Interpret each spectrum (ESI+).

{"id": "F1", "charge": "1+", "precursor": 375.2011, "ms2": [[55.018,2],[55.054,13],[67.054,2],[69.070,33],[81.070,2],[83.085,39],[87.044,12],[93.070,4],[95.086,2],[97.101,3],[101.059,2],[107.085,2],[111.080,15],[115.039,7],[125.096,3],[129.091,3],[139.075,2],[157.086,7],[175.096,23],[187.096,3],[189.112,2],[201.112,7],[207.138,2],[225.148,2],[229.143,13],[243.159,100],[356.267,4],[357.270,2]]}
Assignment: Best ion formula, uncertain: C18H31O8+. Confidence 0.87. tR 343 s.
Peaks:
- 55.054 C4H7+
- 69.070 C5H9+
- 83.085 C6H11+
- 87.044 C4H7O2+
- 111.080 C7H11O+
- 115.039 C5H7O3+
- 157.086 C8H13O3+
- 175.096 C8H15O4+
- 201.112 C10H17O4+ (loss of C8H14O4)
- 229.143 C12H21O4+ (loss of C6H10O4)
- 243.159 C13H23O4+ (loss of C5H8O4)

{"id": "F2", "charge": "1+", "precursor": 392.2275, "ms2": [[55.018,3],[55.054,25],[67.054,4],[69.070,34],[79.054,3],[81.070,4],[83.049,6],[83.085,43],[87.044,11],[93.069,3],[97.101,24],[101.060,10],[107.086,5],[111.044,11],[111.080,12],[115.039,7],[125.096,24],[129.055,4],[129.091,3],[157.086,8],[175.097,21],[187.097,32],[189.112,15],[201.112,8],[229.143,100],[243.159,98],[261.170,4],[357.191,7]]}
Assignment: Likely formula C18H30O8 ([M+NH4]+, ion C18H34NO8+). Confidence 0.96. tR 342 s.
Structure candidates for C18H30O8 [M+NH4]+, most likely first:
- 0.16 6-[6-(5-carboxypentanoyloxy)hexoxy]-6-oxohexanoic acid, O=C(O)CCCCC(=O)OCCCCCCOC(=O)CCCCC(=O)O
- 0.11 O=C(O)CCCCCCCC(=O)OCCCOC(=O)CCCCC(=O)O (in silico)
- 0.73 none of these
Peaks:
- 55.054 C4H7+
- 67.054 C5H7+
- 69.070 C5H9+
- 83.049 C5H7O+
- 83.085 C6H11+
- 87.044 C4H7O2+
- 97.101 C7H13+
- 101.060 C5H9O2+
- 107.086 C8H11+
- 111.044 C6H7O2+
- 111.080 C7H11O+
- 115.039 C5H7O3+
- 125.096 C8H13O+
- 129.055 C6H9O3+
- 157.086 C8H13O3+
- 175.097 C8H15O4+
- 187.097 C9H15O4+
- 189.112 C9H17O4+
- 201.112 C10H17O4+ (loss of C8H17NO4)
- 229.143 C12H21O4+ (loss of C6H13NO4)
- 243.159 C13H23O4+ (loss of C5H11NO4)
- 261.170 C13H25O5+ (loss of C5H9NO3)
- 357.191 C18H29O7+ (loss of H2O + NH3)

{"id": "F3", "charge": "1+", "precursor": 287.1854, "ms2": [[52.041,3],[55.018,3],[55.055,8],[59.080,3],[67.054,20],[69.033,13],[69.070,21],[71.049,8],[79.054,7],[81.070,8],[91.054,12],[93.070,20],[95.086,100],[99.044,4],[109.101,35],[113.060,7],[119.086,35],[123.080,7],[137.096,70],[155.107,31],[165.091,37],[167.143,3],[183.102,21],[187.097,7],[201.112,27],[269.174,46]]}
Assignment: Likely formula C15H26O5 ([M+H]+, ion C15H27O5+). Confidence 0.81. tR 346 s.
Peaks:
- 55.055 C4H7+
- 67.054 C5H7+
- 69.033 C4H5O+
- 69.070 C5H9+
- 71.049 C4H7O+
- 79.054 C6H7+
- 81.070 C6H9+
- 91.054 C7H7+ (loss of C8H20O5)
- 93.070 C7H9+ (loss of C8H18O5)
- 95.086 C7H11+ (loss of C8H16O5)
- 99.044 C5H7O2+ (loss of C10H20O3)
- 109.101 C8H13+ (loss of C7H14O5)
- 113.060 C6H9O2+ (loss of C9H18O3)
- 119.086 C9H11+ (loss of C6H16O5)
- 123.080 C8H11O+ (loss of C7H16O4)
- 137.096 C9H13O+ (loss of C6H14O4)
- 155.107 C9H15O2+ (loss of C6H12O3)
- 183.102 C10H15O3+ (loss of C5H12O2)
- 187.097 C9H15O4+ (loss of C6H12O)
- 201.112 C10H17O4+ (loss of C5H10O)
- 269.174 C15H25O4+ (loss of H2O)

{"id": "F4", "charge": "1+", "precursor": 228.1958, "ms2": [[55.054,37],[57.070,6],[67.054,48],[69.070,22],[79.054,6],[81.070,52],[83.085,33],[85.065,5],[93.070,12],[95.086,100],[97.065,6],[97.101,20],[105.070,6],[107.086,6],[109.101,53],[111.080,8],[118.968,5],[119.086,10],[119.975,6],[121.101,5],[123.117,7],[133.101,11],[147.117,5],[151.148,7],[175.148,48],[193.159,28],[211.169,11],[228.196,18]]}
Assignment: Ion formula C13H26NO2+; adduct and structure open. Confidence 1.00. tR 354 s.
Peaks:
- 55.054 C4H7+ (loss of C9H19NO2)
- 57.070 C4H9+ (loss of C9H17NO2)
- 67.054 C5H7+ (loss of C8H19NO2)
- 69.070 C5H9+ (loss of C8H17NO2)
- 79.054 C6H7+ (loss of C7H19NO2)
- 81.070 C6H9+ (loss of C7H17NO2)
- 83.085 C6H11+ (loss of C7H15NO2)
- 85.065 C5H9O+ (loss of C8H17NO)
- 93.070 C7H9+ (loss of C6H17NO2)
- 95.086 C7H11+ (loss of C6H15NO2)
- 97.065 C6H9O+ (loss of C7H17NO)
- 97.101 C7H13+ (loss of C6H13NO2)
- 105.070 C8H9+ (loss of C5H17NO2)
- 107.086 C8H11+ (loss of C5H15NO2)
- 109.101 C8H13+ (loss of C5H13NO2)
- 111.080 C7H11O+ (loss of C6H15NO)
- 119.086 C9H11+ (loss of C4H15NO2)
- 121.101 C9H13+ (loss of C4H13NO2)
- 123.117 C9H15+ (loss of C4H11NO2)
- 133.101 C10H13+ (loss of C3H13NO2)
- 147.117 C11H15+ (loss of C2H11NO2)
- 151.148 C11H19+ (loss of C2H7NO2)
- 175.148 C13H19+ (loss of 2 H2O + NH3)
- 193.159 C13H21O+ (loss of H2O + NH3)
- 211.169 C13H23O2+ (loss of NH3)
- 228.196 C13H26NO2+ (precursor)

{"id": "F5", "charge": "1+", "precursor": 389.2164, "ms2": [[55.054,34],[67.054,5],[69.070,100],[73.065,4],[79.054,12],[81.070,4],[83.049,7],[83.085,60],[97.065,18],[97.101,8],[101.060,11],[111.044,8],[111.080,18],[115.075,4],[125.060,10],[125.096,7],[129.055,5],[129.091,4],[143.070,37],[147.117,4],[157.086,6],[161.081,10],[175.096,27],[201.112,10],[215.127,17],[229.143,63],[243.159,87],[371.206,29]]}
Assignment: Likely formula C19H32O8 ([M+H]+, ion C19H33O8+). Class: Carboxylic acids and derivatives. Confidence 0.94. tR 351 s.
Peaks:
- 55.054 C4H7+
- 67.054 C5H7+
- 69.070 C5H9+
- 73.065 C4H9O+
- 79.054 C6H7+
- 83.049 C5H7O+
- 83.085 C6H11+
- 97.065 C6H9O+
- 97.101 C7H13+
- 101.060 C5H9O2+
- 111.044 C6H7O2+
- 111.080 C7H11O+
- 115.075 C6H11O2+
- 125.060 C7H9O2+
- 125.096 C8H13O+
- 129.055 C6H9O3+
- 143.070 C7H11O3+
- 157.086 C8H13O3+
- 161.081 C7H13O4+
- 175.096 C8H15O4+
- 201.112 C10H17O4+ (loss of C9H16O4)
- 215.127 C11H19O4+ (loss of C8H14O4)
- 229.143 C12H21O4+ (loss of C7H12O4)
- 243.159 C13H23O4+ (loss of C6H10O4)
- 371.206 C19H31O7+ (loss of H2O)

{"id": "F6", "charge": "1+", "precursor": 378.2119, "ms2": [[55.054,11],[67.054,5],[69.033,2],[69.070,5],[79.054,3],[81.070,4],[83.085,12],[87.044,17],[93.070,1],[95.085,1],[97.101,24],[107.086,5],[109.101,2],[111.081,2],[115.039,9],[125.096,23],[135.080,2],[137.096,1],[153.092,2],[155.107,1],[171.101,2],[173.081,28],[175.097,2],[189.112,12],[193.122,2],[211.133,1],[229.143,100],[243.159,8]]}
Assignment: Likely formula C17H28O8 ([M+NH4]+, ion C17H32NO8+). Confidence 0.93. tR 332 s.
Structure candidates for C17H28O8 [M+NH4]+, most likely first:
- 0.11 O=C(O)CCCCCCCC(=O)OCCCOC(=O)CCCC(=O)O (in silico)
- 0.89 none of these
Peaks:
- 55.054 C4H7+
- 67.054 C5H7+
- 69.070 C5H9+
- 83.085 C6H11+
- 87.044 C4H7O2+
- 97.101 C7H13+
- 107.086 C8H11+
- 115.039 C5H7O3+
- 125.096 C8H13O+
- 173.081 C8H13O4+
- 189.112 C9H17O4+ (loss of C8H15NO4)
- 229.143 C12H21O4+ (loss of C5H11NO4)
- 243.159 C13H23O4+ (loss of C4H9NO4)

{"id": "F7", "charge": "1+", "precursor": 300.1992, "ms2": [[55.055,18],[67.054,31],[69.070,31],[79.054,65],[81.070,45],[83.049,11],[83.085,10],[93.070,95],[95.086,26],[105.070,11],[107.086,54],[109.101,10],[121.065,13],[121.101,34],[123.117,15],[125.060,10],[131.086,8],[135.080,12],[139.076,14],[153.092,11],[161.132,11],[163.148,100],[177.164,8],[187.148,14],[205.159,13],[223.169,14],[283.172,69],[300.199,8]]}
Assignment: Ion formula C16H30NO2S+; adduct and structure open. Confidence 0.93. tR 343 s.
Peaks:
- 55.055 C4H7+
- 67.054 C5H7+
- 69.070 C5H9+
- 79.054 C6H7+
- 81.070 C6H9+
- 83.049 C5H7O+
- 83.085 C6H11+
- 93.070 C7H9+
- 95.086 C7H11+
- 105.070 C8H9+ (loss of C8H21NO2S)
- 107.086 C8H11+ (loss of C8H19NO2S)
- 109.101 C8H13+ (loss of C8H17NO2S)
- 121.065 C8H9O+ (loss of C8H21NOS)
- 121.101 C9H13+ (loss of C7H17NO2S)
- 123.117 C9H15+ (loss of C7H15NO2S)
- 125.060 C7H9O2+ (loss of C9H21NS)
- 131.086 C10H11+ (loss of C6H19NO2S)
- 135.080 C9H11O+ (loss of C7H19NOS)
- 139.076 C8H11O2+ (loss of C8H19NS)
- 153.092 C9H13O2+ (loss of C7H17NS)
- 161.132 C12H17+ (loss of C4H13NO2S)
- 163.148 C12H19+ (loss of C4H11NO2S)
- 177.164 C13H21+ (loss of C3H9NO2S)
- 187.148 C14H19+ (loss of C2H11NO2S)
- 205.159 C14H21O+ (loss of C2H9NOS)
- 223.169 C14H23O2+ (loss of C2H7NS)
- 283.172 C16H27O2S+ (loss of NH3)
- 300.199 C16H30NO2S+ (precursor)

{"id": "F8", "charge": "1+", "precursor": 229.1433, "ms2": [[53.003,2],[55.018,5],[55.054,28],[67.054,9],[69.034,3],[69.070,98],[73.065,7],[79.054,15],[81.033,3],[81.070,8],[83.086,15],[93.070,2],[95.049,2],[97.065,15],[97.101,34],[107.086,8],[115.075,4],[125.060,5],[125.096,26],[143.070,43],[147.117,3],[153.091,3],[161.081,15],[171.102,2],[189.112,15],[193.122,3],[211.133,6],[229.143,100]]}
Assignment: Ion formula C12H21O4+; adduct and structure open. Confidence 1.00. tR 328 s.
Peaks:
- 55.018 C3H3O+ (loss of C9H18O3)
- 55.054 C4H7+ (loss of C8H14O4)
- 67.054 C5H7+ (loss of C7H14O4)
- 69.070 C5H9+ (loss of C7H12O4)
- 73.065 C4H9O+ (loss of C8H12O3)
- 79.054 C6H7+ (loss of C6H14O4)
- 81.070 C6H9+ (loss of C6H12O4)
- 83.086 C6H11+ (loss of C6H10O4)
- 97.065 C6H9O+ (loss of C6H12O3)
- 97.101 C7H13+ (loss of C5H8O4)
- 107.086 C8H11+ (loss of C4H10O4)
- 115.075 C6H11O2+ (loss of C6H10O2)
- 125.060 C7H9O2+ (loss of C5H12O2)
- 125.096 C8H13O+ (loss of C4H8O3)
- 143.070 C7H11O3+ (loss of C5H10O)
- 161.081 C7H13O4+ (loss of C5H8)
- 189.112 C9H17O4+ (loss of C3H4)
- 211.133 C12H19O3+ (loss of H2O)
- 229.143 C12H21O4+ (precursor)

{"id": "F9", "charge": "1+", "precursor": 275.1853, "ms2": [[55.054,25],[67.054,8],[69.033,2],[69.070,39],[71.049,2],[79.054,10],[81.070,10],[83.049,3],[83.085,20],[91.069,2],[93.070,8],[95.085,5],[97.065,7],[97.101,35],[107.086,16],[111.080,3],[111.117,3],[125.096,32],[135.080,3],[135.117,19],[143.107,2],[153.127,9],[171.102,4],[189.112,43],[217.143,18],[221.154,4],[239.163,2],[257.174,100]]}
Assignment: Likely formula C14H26O5 ([M+H]+, ion C14H27O5+). Confidence 0.95. tR 343 s.
Structure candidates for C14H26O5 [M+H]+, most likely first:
- 0.30 neopentyl glycol azelate, CC(C)(CO)COC(=O)CCCCCCCC(=O)O
- 0.09 9-(5-hydroxypentoxy)-9-oxononanoic acid, O=C(O)CCCCCCCC(=O)OCCCCCO
- 0.61 none of these
Peaks:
- 55.054 C4H7+
- 67.054 C5H7+
- 69.070 C5H9+
- 79.054 C6H7+ (loss of C8H20O5)
- 81.070 C6H9+ (loss of C8H18O5)
- 83.085 C6H11+ (loss of C8H16O5)
- 93.070 C7H9+ (loss of C7H18O5)
- 95.085 C7H11+ (loss of C7H16O5)
- 97.065 C6H9O+ (loss of C8H18O4)
- 97.101 C7H13+ (loss of C7H14O5)
- 107.086 C8H11+ (loss of C6H16O5)
- 125.096 C8H13O+ (loss of C6H14O4)
- 135.117 C10H15+ (loss of C4H12O5)
- 153.127 C10H17O+ (loss of C4H10O4)
- 189.112 C9H17O4+ (loss of C5H10O)
- 217.143 C11H21O4+ (loss of C3H6O)
- 257.174 C14H25O4+ (loss of H2O)

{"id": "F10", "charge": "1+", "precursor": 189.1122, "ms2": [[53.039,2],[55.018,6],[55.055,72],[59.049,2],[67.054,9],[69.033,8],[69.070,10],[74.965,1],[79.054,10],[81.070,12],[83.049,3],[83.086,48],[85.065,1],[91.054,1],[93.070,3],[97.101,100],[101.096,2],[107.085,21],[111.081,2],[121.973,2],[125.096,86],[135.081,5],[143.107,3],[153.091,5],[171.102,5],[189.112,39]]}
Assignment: Ion formula C9H17O4+; adduct and structure open. Class: Fatty Acyls. Possibly formed in the source. Confidence 1.00. tR 336 s.
Peaks:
- 55.018 C3H3O+ (loss of C6H14O3)
- 55.055 C4H7+ (loss of C5H10O4)
- 67.054 C5H7+ (loss of C4H10O4)
- 69.033 C4H5O+ (loss of C5H12O3)
- 69.070 C5H9+ (loss of C4H8O4)
- 79.054 C6H7+ (loss of C3H10O4)
- 81.070 C6H9+ (loss of C3H8O4)
- 83.086 C6H11+ (loss of C3H6O4)
- 97.101 C7H13+ (loss of C2H4O4)
- 107.085 C8H11+ (loss of CH6O4)
- 125.096 C8H13O+ (loss of CH2O2 + H2O)
- 135.081 C9H11O+ (loss of 3 H2O)
- 153.091 C9H13O2+ (loss of 2 H2O)
- 171.102 C9H15O3+ (loss of H2O)
- 189.112 C9H17O4+ (precursor)

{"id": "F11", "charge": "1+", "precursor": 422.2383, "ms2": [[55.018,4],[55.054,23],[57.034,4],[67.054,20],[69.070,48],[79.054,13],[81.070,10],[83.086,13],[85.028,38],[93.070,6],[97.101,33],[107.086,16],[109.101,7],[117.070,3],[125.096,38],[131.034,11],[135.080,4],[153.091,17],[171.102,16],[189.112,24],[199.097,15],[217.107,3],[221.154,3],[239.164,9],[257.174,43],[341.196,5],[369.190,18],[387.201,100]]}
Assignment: Likely formula C19H32O9 ([M+NH4]+, ion C19H36NO9+). Confidence 0.99. tR 331 s.
Peaks:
- 55.054 C4H7+
- 67.054 C5H7+
- 69.070 C5H9+
- 79.054 C6H7+
- 81.070 C6H9+
- 83.086 C6H11+
- 85.028 C4H5O2+
- 93.070 C7H9+
- 97.101 C7H13+
- 107.086 C8H11+
- 109.101 C8H13+
- 125.096 C8H13O+
- 131.034 C5H7O4+
- 135.080 C9H11O+
- 153.091 C9H13O2+
- 171.102 C9H15O3+
- 189.112 C9H17O4+
- 199.097 C10H15O4+
- 239.164 C14H23O3+ (loss of C5H13NO6)
- 257.174 C14H25O4+ (loss of C5H11NO5)
- 341.196 C18H29O6+ (loss of CH7NO3)
- 369.190 C19H29O7+ (loss of 2 H2O + NH3)
- 387.201 C19H31O8+ (loss of H2O + NH3)

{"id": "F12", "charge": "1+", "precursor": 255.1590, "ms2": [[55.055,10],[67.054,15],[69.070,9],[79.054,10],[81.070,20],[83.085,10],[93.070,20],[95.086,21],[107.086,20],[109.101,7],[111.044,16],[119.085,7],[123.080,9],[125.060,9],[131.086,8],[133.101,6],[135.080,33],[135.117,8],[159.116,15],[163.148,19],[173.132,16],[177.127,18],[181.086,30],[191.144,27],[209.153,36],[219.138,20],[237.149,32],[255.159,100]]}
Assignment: Ion formula C14H23O4+; adduct and structure open. Confidence 1.00. tR 340 s.
Peaks:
- 55.055 C4H7+
- 67.054 C5H7+ (loss of C9H16O4)
- 69.070 C5H9+ (loss of C9H14O4)
- 79.054 C6H7+ (loss of C8H16O4)
- 81.070 C6H9+ (loss of C8H14O4)
- 83.085 C6H11+ (loss of C8H12O4)
- 93.070 C7H9+ (loss of C7H14O4)
- 95.086 C7H11+ (loss of C7H12O4)
- 107.086 C8H11+ (loss of C6H12O4)
- 109.101 C8H13+ (loss of C6H10O4)
- 111.044 C6H7O2+ (loss of C8H16O2)
- 119.085 C9H11+ (loss of C5H12O4)
- 123.080 C8H11O+ (loss of C6H12O3)
- 125.060 C7H9O2+ (loss of C7H14O2)
- 131.086 C10H11+ (loss of C4H12O4)
- 133.101 C10H13+ (loss of C4H10O4)
- 135.080 C9H11O+ (loss of C5H12O3)
- 135.117 C10H15+ (loss of C4H8O4)
- 159.116 C12H15+ (loss of C2H8O4)
- 163.148 C12H19+ (loss of C2H4O4)
- 173.132 C13H17+ (loss of CH6O4)
- 177.127 C12H17O+ (loss of C2H6O3)
- 181.086 C10H13O3+ (loss of C4H10O)
- 191.144 C13H19O+ (loss of CH2O2 + H2O)
- 209.153 C13H21O2+ (loss of CH2O2)
- 219.138 C14H19O2+ (loss of 2 H2O)
- 237.149 C14H21O3+ (loss of H2O)
- 255.159 C14H23O4+ (precursor)

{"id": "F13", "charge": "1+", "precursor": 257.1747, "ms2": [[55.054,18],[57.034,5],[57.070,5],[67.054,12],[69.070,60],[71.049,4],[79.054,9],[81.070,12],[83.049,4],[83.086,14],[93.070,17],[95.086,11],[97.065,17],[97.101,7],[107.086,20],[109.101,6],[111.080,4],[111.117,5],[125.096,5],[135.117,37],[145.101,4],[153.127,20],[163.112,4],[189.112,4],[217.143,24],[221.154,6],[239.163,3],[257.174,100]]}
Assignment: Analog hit: 12-Hydroxy lauric acid | O=C(O)CCCCCCCCCCCO | [M+H-H2O]+ | delta +58.0055 | +C2H2O2. Ion formula C14H25O4+. Treat the relationship as a lead only. May be an in-source fragment of F9. tR 341 s.
Peaks:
- 55.054 C4H7+
- 57.034 C3H5O+
- 57.070 C4H9+
- 67.054 C5H7+ (loss of C9H18O4)
- 69.070 C5H9+ (loss of C9H16O4)
- 71.049 C4H7O+ (loss of C10H18O3)
- 79.054 C6H7+ (loss of C8H18O4)
- 81.070 C6H9+ (loss of C8H16O4)
- 83.049 C5H7O+ (loss of C9H18O3)
- 83.086 C6H11+ (loss of C8H14O4)
- 93.070 C7H9+ (loss of C7H16O4)
- 95.086 C7H11+ (loss of C7H14O4)
- 97.065 C6H9O+ (loss of C8H16O3)
- 97.101 C7H13+ (loss of C7H12O4)
- 107.086 C8H11+ (loss of C6H14O4)
- 109.101 C8H13+ (loss of C6H12O4)
- 111.080 C7H11O+ (loss of C7H14O3)
- 111.117 C8H15+ (loss of C6H10O4)
- 125.096 C8H13O+ (loss of C6H12O3)
- 135.117 C10H15+ (loss of C4H10O4)
- 221.154 C14H21O2+ (loss of 2 H2O)
- 239.163 C14H23O3+ (loss of H2O)
- 257.174 C14H25O4+ (precursor)

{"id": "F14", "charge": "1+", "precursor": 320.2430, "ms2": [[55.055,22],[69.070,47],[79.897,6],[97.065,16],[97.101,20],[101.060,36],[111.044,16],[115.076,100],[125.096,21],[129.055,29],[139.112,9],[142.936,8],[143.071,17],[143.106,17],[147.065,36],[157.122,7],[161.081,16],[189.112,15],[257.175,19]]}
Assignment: Likely formula C16H30O5 ([M+NH4]+, ion C16H34NO5+). Confidence 0.95. tR 336 s.
Structure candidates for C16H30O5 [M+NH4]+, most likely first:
- 0.07 O=C(O)CCCCCC(=O)OCCCCCCCCCO (in silico)
- 0.05 O=C(O)CCCCCCCCCOC(=O)CCCCCO (in silico)
- 0.03 Gemcabene, CC(C)(CCCCOCCCCC(C)(C)C(=O)O)C(=O)O
- 0.85 none of these
Peaks:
- 55.055 C4H7+
- 69.070 C5H9+
- 97.065 C6H9O+
- 97.101 C7H13+
- 101.060 C5H9O2+
- 111.044 C6H7O2+
- 115.076 C6H11O2+
- 125.096 C8H13O+ (loss of C8H21NO4)
- 129.055 C6H9O3+ (loss of C10H25NO2)
- 139.112 C9H15O+ (loss of C7H19NO4)
- 143.071 C7H11O3+ (loss of C9H23NO2)
- 143.106 C8H15O2+ (loss of C8H19NO3)
- 147.065 C6H11O4+ (loss of C10H23NO)
- 157.122 C9H17O2+ (loss of C7H17NO3)
- 161.081 C7H13O4+ (loss of C9H21NO)
- 189.112 C9H17O4+ (loss of C7H17NO)
- 257.175 C14H25O4+ (loss of C2H9NO)

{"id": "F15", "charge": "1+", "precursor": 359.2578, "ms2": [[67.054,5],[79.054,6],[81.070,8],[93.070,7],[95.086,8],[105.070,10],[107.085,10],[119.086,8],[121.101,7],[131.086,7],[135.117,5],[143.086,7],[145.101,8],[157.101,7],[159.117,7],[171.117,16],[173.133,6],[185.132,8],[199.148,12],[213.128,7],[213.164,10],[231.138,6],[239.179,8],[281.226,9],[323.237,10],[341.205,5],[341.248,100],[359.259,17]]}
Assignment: Ion formula C23H35O3+; adduct and structure open. Class: Steroids and steroid derivatives. Confidence 1.00. tR 347 s.
Peaks:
- 67.054 C5H7+
- 79.054 C6H7+
- 81.070 C6H9+
- 93.070 C7H9+
- 95.086 C7H11+
- 105.070 C8H9+
- 107.085 C8H11+
- 119.086 C9H11+
- 121.101 C9H13+
- 131.086 C10H11+
- 135.117 C10H15+
- 143.086 C11H11+
- 145.101 C11H13+
- 157.101 C12H13+
- 159.117 C12H15+
- 171.117 C13H15+ (loss of C10H20O3)
- 173.133 C13H17+ (loss of C10H18O3)
- 185.132 C14H17+ (loss of C9H18O3)
- 199.148 C15H19+ (loss of C8H16O3)
- 213.128 C15H17O+ (loss of C8H18O2)
- 213.164 C16H21+ (loss of C7H14O3)
- 231.138 C15H19O2+ (loss of C8H16O)
- 239.179 C18H23+ (loss of C5H12O3)
- 281.226 C21H29+ (loss of C2H6O3)
- 323.237 C23H31O+ (loss of 2 H2O)
- 341.248 C23H33O2+ (loss of H2O)
- 359.259 C23H35O3+ (precursor)

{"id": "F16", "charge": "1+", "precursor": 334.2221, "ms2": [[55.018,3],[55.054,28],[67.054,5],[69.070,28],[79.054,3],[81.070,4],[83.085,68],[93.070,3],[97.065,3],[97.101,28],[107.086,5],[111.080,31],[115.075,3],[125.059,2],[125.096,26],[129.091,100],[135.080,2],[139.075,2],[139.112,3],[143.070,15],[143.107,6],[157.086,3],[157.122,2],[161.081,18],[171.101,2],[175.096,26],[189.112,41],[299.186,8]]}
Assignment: Likely formula C16H28O6 ([M+NH4]+, ion C16H32NO6+). Confidence 0.88. tR 349 s.
Peaks:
- 55.054 C4H7+
- 67.054 C5H7+
- 69.070 C5H9+
- 81.070 C6H9+
- 83.085 C6H11+
- 97.101 C7H13+
- 107.086 C8H11+
- 111.080 C7H11O+
- 125.096 C8H13O+
- 129.091 C7H13O2+
- 143.070 C7H11O3+ (loss of C9H21NO3)
- 143.107 C8H15O2+ (loss of C8H17NO4)
- 161.081 C7H13O4+ (loss of C9H19NO2)
- 175.096 C8H15O4+ (loss of C8H17NO2)
- 189.112 C9H17O4+ (loss of C7H15NO2)
- 299.186 C16H27O5+ (loss of H2O + NH3)

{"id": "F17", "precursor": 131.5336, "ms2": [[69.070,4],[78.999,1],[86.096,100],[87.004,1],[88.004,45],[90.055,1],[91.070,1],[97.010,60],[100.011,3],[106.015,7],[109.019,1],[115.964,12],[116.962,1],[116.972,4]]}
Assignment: No confident match or formula. tR 341 s.

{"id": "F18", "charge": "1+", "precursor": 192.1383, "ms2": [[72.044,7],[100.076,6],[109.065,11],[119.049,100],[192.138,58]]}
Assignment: Ion formula C12H18NO+; adduct and structure open. Class: Benzene and substituted derivatives. Confidence 1.00. tR 351 s.
Peaks:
- 72.044 C3H6NO+ (loss of C9H12)
- 100.076 C5H10NO+ (loss of C7H8)
- 109.065 C7H9O+ (loss of C5H9N)
- 119.049 C8H7O+ (loss of C4H11N)
- 192.138 C12H18NO+ (precursor)

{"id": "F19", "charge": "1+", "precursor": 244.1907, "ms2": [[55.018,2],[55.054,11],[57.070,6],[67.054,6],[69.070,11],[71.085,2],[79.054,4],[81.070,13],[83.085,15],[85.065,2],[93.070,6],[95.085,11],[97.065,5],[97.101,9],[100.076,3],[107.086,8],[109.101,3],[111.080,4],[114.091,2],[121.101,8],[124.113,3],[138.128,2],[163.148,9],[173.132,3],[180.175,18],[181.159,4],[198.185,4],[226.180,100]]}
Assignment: Likely formula C13H25NO3 ([M+H]+, ion C13H26NO3+). Class: Fatty Acyls. Confidence 0.97. tR 328 s.
Structure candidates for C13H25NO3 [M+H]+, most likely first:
- 0.21 13-amino-13-oxotridecanoic acid, NC(=O)CCCCCCCCCCCC(=O)O (in silico)
- 0.79 none of these
Peaks:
- 55.054 C4H7+ (loss of C9H19NO3)
- 57.070 C4H9+ (loss of C9H17NO3)
- 67.054 C5H7+ (loss of C8H19NO3)
- 69.070 C5H9+ (loss of C8H17NO3)
- 79.054 C6H7+ (loss of C7H19NO3)
- 81.070 C6H9+ (loss of C7H17NO3)
- 83.085 C6H11+ (loss of C7H15NO3)
- 93.070 C7H9+ (loss of C6H17NO3)
- 95.085 C7H11+ (loss of C6H15NO3)
- 97.065 C6H9O+ (loss of C7H17NO2)
- 97.101 C7H13+ (loss of C6H13NO3)
- 107.086 C8H11+ (loss of C5H15NO3)
- 121.101 C9H13+ (loss of C4H13NO3)
- 163.148 C12H19+ (loss of CH7NO3)
- 180.175 C12H22N+ (loss of CH2O2 + H2O)
- 198.185 C12H24NO+ (loss of CH2O2)
- 226.180 C13H24NO2+ (loss of H2O)

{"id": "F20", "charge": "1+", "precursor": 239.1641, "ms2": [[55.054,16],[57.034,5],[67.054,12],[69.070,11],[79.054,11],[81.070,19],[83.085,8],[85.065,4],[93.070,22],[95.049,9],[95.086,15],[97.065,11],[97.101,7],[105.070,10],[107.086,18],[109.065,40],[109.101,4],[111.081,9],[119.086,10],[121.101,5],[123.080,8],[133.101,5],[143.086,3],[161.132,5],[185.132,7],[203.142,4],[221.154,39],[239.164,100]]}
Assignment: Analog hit: FA 18:2;O3 | [M+H-2H2O]+ | delta -54.0470 | -C4H6. Ion formula C14H23O3+. The scaffold is a hypothesis. tR 336 s.
Peaks:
- 55.054 C4H7+ (loss of C10H16O3)
- 67.054 C5H7+ (loss of C9H16O3)
- 69.070 C5H9+ (loss of C9H14O3)
- 79.054 C6H7+ (loss of C8H16O3)
- 81.070 C6H9+ (loss of C8H14O3)
- 83.085 C6H11+ (loss of C8H12O3)
- 93.070 C7H9+ (loss of C7H14O3)
- 95.049 C6H7O+ (loss of C8H16O2)
- 95.086 C7H11+ (loss of C7H12O3)
- 97.065 C6H9O+ (loss of C8H14O2)
- 97.101 C7H13+ (loss of C7H10O3)
- 105.070 C8H9+ (loss of C6H14O3)
- 107.086 C8H11+ (loss of C6H12O3)
- 109.065 C7H9O+ (loss of C7H14O2)
- 109.101 C8H13+ (loss of C6H10O3)
- 119.086 C9H11+ (loss of C5H12O3)
- 121.101 C9H13+ (loss of C5H10O3)
- 123.080 C8H11O+ (loss of C6H12O2)
- 133.101 C10H13+ (loss of C4H10O3)
- 161.132 C12H17+ (loss of C2H6O3)
- 185.132 C14H17+ (loss of 3 H2O)
- 203.142 C14H19O+ (loss of 2 H2O)
- 221.154 C14H21O2+ (loss of H2O)
- 239.164 C14H23O3+ (precursor)

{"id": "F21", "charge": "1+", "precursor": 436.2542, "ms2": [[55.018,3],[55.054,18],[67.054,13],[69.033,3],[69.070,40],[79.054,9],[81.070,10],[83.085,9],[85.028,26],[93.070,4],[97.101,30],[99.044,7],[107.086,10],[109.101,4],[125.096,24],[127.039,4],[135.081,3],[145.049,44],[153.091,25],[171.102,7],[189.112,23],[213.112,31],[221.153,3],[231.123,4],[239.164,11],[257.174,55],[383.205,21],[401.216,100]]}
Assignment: Likely formula C20H34O9 ([M+NH4]+, ion C20H38NO9+). Confidence 0.96. tR 337 s.
Peaks:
- 55.054 C4H7+
- 67.054 C5H7+
- 69.070 C5H9+
- 79.054 C6H7+
- 81.070 C6H9+
- 83.085 C6H11+
- 85.028 C4H5O2+
- 93.070 C7H9+
- 97.101 C7H13+
- 99.044 C5H7O2+
- 107.086 C8H11+
- 109.101 C8H13+
- 125.096 C8H13O+
- 127.039 C6H7O3+
- 145.049 C6H9O4+
- 153.091 C9H13O2+
- 171.102 C9H15O3+
- 189.112 C9H17O4+
- 213.112 C11H17O4+
- 231.123 C11H19O5+
- 239.164 C14H23O3+ (loss of C6H15NO6)
- 257.174 C14H25O4+ (loss of C6H13NO5)
- 383.205 C20H31O7+ (loss of 2 H2O + NH3)
- 401.216 C20H33O8+ (loss of H2O + NH3)

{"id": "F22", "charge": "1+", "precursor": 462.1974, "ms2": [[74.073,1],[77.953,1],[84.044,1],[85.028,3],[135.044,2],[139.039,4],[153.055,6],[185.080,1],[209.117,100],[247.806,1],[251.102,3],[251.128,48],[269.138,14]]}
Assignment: Likely formula C20H28O11 ([M+NH4]+, ion C20H32NO11+). Confidence 0.97. tR 344 s.
Peaks:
- 153.055 C8H9O3+
- 209.117 C12H17O3+
- 251.128 C14H19O4+
- 269.138 C14H21O5+ (loss of C6H11NO6)

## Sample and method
Species: Mus musculus
Acquired on: Q Exactive
Study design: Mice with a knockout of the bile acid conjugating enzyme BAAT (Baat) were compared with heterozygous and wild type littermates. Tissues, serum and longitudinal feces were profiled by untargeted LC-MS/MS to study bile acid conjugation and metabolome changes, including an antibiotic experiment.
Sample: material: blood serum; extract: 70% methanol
Dataset: BAAT knockout mouse metabolome
MassIVE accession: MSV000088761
